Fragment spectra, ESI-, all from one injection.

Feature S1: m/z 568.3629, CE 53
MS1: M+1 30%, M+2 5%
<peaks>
  <p mass="509.3442" h="0.732"/>
  <p mass="508.3417" h="0.038"/>
  <p mass="284.2678" h="1.000"/>
  <p mass="283.2960" h="0.022"/>
  <p mass="283.2643" h="0.574" annotation="C18H35O2-"/>
  <p mass="168.0441" h="0.037"/>
  <p mass="152.9968" h="0.044" annotation="C3H6O5P-"/>
  <p mass="91.9751" h="0.036"/>
  <p mass="78.9594" h="0.635" annotation="O3P-"/>
</peaks>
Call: [M+HCOO]- of LPC 18:0, C26H54NO7P (rule-based lipid annotation). Retention time: 9.1 min.

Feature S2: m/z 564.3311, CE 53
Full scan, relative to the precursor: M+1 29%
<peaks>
  <p mass="505.3131" h="1.000"/>
  <p mass="504.3104" h="0.086" annotation="C25H47NO7P-"/>
  <p mass="280.2363" h="0.867"/>
  <p mass="279.2332" h="0.470" annotation="C18H31O2-"/>
  <p mass="224.0661" h="0.034"/>
  <p mass="152.9963" h="0.044" annotation="C3H6O5P-"/>
  <p mass="91.9770" h="0.052"/>
  <p mass="91.9721" h="0.048"/>
  <p mass="78.9594" h="0.701" annotation="O3P-"/>
  <p mass="77.9156" h="0.028"/>
</peaks>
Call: Level 3: LPC 18:2 | C26H50NO7P | [M+HCOO]-. Retention time: 9.1 min.

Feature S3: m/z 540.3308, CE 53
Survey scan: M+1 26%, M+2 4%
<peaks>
  <p mass="481.3134" h="0.714"/>
  <p mass="480.3080" h="0.045"/>
  <p mass="256.2365" h="1.000"/>
  <p mass="255.2330" h="0.660" annotation="C16H31O2-"/>
  <p mass="152.9971" h="0.035"/>
  <p mass="91.9758" h="0.026"/>
  <p mass="78.9594" h="0.526" annotation="O3P-"/>
</peaks>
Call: Level 3: LPC 16:0 | C24H50NO7P | [M+HCOO]-. Branching and the place of the chain on the backbone are not determined. Retention time: 9.1 min.

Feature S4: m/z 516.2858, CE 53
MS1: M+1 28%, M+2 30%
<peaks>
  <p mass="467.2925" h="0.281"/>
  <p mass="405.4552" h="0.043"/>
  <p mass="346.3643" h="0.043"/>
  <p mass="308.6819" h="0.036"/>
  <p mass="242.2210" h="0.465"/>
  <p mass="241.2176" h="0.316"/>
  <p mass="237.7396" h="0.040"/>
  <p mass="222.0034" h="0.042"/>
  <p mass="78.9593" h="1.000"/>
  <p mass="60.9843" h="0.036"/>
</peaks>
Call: Not annotated. Retention time: 9.4 min.

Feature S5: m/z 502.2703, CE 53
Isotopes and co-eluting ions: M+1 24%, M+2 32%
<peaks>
  <p mass="452.2796" h="0.318"/>
  <p mass="279.2328" h="0.139"/>
  <p mass="227.2026" h="0.541" annotation="C14H27O2-"/>
  <p mass="168.0452" h="0.039"/>
  <p mass="152.9967" h="0.044"/>
  <p mass="132.8472" h="0.036"/>
  <p mass="91.9738" h="0.102"/>
  <p mass="78.9593" h="1.000"/>
  <p mass="67.9325" h="0.033"/>
</peaks>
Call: [M+Cl]- of LPC 14:0, C22H46NO7P. Retention time: 9.4 min.

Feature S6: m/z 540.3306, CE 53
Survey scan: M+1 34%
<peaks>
  <p mass="540.3315" h="0.361" annotation="C25H51NO9P- precursor"/>
  <p mass="480.3092" h="0.277"/>
  <p mass="432.4630" h="0.078"/>
  <p mass="255.2336" h="0.606" annotation="C16H31O2-"/>
  <p mass="221.9572" h="0.078"/>
  <p mass="91.9748" h="0.135"/>
  <p mass="86.9452" h="0.084"/>
  <p mass="78.9594" h="1.000" annotation="O3P-"/>
  <p mass="60.0645" h="0.079"/>
</peaks>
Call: lysophosphatidylcholine; LPC 16:0; C24H50NO7P; [M+HCOO]-. Branching and the place of the chain on the backbone are not determined. Retention time: 9.5 min.

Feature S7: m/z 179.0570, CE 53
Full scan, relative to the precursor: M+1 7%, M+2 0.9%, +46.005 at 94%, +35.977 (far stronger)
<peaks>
  <p mass="96.1228" h="0.173"/>
  <p mass="71.0141" h="0.240" annotation="C3H3O2-"/>
  <p mass="59.0137" h="1.000" annotation="C2H3O2-"/>
  <p mass="58.9871" h="0.132"/>
</peaks>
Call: Ion formula C7H7N4O2-; adduct and structure open. Retention time: 9.8 min.

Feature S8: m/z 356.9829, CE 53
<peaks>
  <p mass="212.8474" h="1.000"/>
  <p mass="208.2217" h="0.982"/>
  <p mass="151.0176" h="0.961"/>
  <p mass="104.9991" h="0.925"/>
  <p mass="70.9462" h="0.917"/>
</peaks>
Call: Unassigned. Retention time: 9.9 min.

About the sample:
Organism: Rattus norvegicus
MS platform: Thermo Q Exactive Orbitrap
Study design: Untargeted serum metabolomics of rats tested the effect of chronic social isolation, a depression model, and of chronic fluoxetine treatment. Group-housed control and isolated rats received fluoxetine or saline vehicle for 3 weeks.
Material: serum
Dose: 15 mg/kg/day
Treatment: fluoxetine
Time: 3 weeks treatment
Health: control (group housed)
Study: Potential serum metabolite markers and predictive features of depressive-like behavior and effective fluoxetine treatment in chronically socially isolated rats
